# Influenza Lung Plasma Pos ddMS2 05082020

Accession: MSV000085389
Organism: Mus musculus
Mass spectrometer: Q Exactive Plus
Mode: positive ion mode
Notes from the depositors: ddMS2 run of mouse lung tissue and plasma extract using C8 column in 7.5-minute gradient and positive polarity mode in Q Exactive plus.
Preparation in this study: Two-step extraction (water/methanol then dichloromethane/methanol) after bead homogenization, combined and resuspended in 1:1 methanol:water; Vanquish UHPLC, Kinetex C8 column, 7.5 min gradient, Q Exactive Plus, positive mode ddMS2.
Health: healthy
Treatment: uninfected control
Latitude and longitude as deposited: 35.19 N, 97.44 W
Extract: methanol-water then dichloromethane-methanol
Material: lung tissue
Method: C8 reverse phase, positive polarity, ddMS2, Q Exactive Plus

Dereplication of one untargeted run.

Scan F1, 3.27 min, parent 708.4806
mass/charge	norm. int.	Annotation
184.0740	100	C5H15NO4P+
86.0972	30	C5H12N+
125.0004	20	C2H6O4P+
60.0817	6	C3H10N+
708.4800	4	C36H71NO10P+ (precursor)
185.0776	4
98.9849	3
71.0738	3
186.0785	2
Identity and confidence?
The ion is C36H71NO10P+. Class: Glycerophospholipids. Confidence 0.97.

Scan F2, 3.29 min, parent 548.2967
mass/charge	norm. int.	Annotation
548.2979	100	C24H48NNaO9P+ (precursor)
461.2653	80	C21H43NaO7P+ (C3H5NO2 lost)
207.9989	46	C3H8NNaO6P+
341.3059	43	C21H41O3+
443.2543	33
57.0708	24	C4H9+
120.9668	23
195.0036	16	C3H9NaO6P+
71.0864	14	C5H11+
363.2897	13	C21H40NaO3+ (C3H8NO6P lost)
Annotation?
Lipid LPS 18:0 (C24H48NO9P, [M+Na]+); chains and positions are not fixed. Confidence 0.92.

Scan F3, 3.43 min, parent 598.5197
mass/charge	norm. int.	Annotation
598.5211	100	C39H68NO3+ (precursor)
270.2799	40	C17H36NO+
88.0765	37	C4H10NO+
70.0660	19	C4H8N+
91.0550	14	C7H7+
67.0551	13	C5H7+
79.0551	13	C6H7+
93.0706	10	C7H9+
102.0921	10	C5H12NO+
57.0709	9	C4H9+
Annotation?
Precursor ion composition C39H68NO3+; no structure assigned.

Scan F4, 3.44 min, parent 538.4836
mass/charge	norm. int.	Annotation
85.0292	100	C4H5O2+
538.4853	67	C33H64NO4+ (precursor)
60.0817	13	C3H10N+
264.2697	8	C18H34N+
104.1076	4
57.0709	3
95.0864	3
69.0708	3
144.1028	3
71.0865	3
Best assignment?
[M+H]+ of CAR 26:1, C33H63NO4 (rule-based lipid annotation).

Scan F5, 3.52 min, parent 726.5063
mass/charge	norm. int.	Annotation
184.0739	100	C5H15NO4P+
86.0971	29	C5H12N+
125.0003	20	C2H6O4P+
60.0817	6	C3H10N+
59.0500	4
71.0738	3
98.9849	3
Best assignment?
PC 32:4, C40H72NO8P, [M+H]+; phosphatidylcholine by its class-specific fragments.

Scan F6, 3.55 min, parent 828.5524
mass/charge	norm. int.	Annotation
184.0740	100	C5H15NO4P+
86.0972	30	C5H12N+
125.0004	20	C2H6O4P+
60.0817	5	C3H10N+
98.9849	3
71.0738	3
Best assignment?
[M+H]+ of PC 40:9, C48H78NO8P (rule-based lipid annotation). Sum composition; the individual chains are not resolved.

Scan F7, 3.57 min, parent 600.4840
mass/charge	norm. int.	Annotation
600.4854	100	C34H66NO7+ (precursor)
298.3111	82	C19H40NO+
88.0765	44	C4H10NO+
70.0660	25	C4H8N+
102.0921	20	C5H12NO+
57.0708	13	C4H9+
71.0863	7	C5H11+
171.0145	5
85.1020	4	C6H13+
58.0661	2
Annotation?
The ion is best explained as C34H66NO7+.

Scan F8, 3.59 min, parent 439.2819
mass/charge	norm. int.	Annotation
183.0424	100	C5H12O5P+
313.2744	77	C19H37O3+ (C2H7O4P lost)
98.9849	76	H4O4P+
155.0108	42	C3H8O5P+
57.0708	29	C4H9+
71.0865	18	C5H11+
127.0160	17	C2H8O4P+
95.0863	14	C7H11+
81.0706	11	C6H9+
85.1020	10	C6H13+
What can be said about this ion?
Likely formula C21H43O7P ([M+H]+, ion C21H44O7P+). Class: Glycerophospholipids. Confidence 0.93.
Possible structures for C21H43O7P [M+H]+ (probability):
- CCCCCCCCCCCCCCCC(=O)OCC(O)COP(=O)(O)OCC: 0.44
- CCCCCCCCCCCCCCCC(=O)OCC(O)COP(=O)(OC)OC: 0.16
- not listed: 0.40

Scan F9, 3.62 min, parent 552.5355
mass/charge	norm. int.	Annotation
552.5372	100	C35H70NO3+ (precursor)
309.2795	33	C20H37O2+
88.0765	32	C4H10NO+
270.2798	23	C17H36NO+
70.0660	13	C4H8N+
69.0707	11	C5H9+
57.0708	10	C4H9+
55.0552	8	C4H7+
83.0863	6	C6H11+
71.0864	6	C5H11+
What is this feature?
Ion formula probably C35H70NO3+. Confidence 0.80.

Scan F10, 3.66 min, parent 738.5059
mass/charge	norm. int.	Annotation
184.0740	100
597.4896	95
86.0972	29	C5H12N+
67.0551	28	C5H7+
91.0550	28	C7H7+
81.0707	24	C6H9+
311.2589	22
95.0862	19	C7H11+
125.0004	19
79.0551	17	C6H7+
Annotation?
The ion is C39H74NNaO8P+. Class: Glycerophospholipids. Another ion of the same compound would help confirm this. Confidence 0.97.

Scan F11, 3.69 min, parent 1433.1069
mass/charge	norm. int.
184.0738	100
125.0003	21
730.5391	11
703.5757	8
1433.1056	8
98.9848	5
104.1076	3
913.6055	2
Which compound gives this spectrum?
Unknown.

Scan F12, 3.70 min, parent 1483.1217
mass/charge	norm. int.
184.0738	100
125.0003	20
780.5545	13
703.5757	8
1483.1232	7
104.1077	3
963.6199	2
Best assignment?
No confident match or formula.
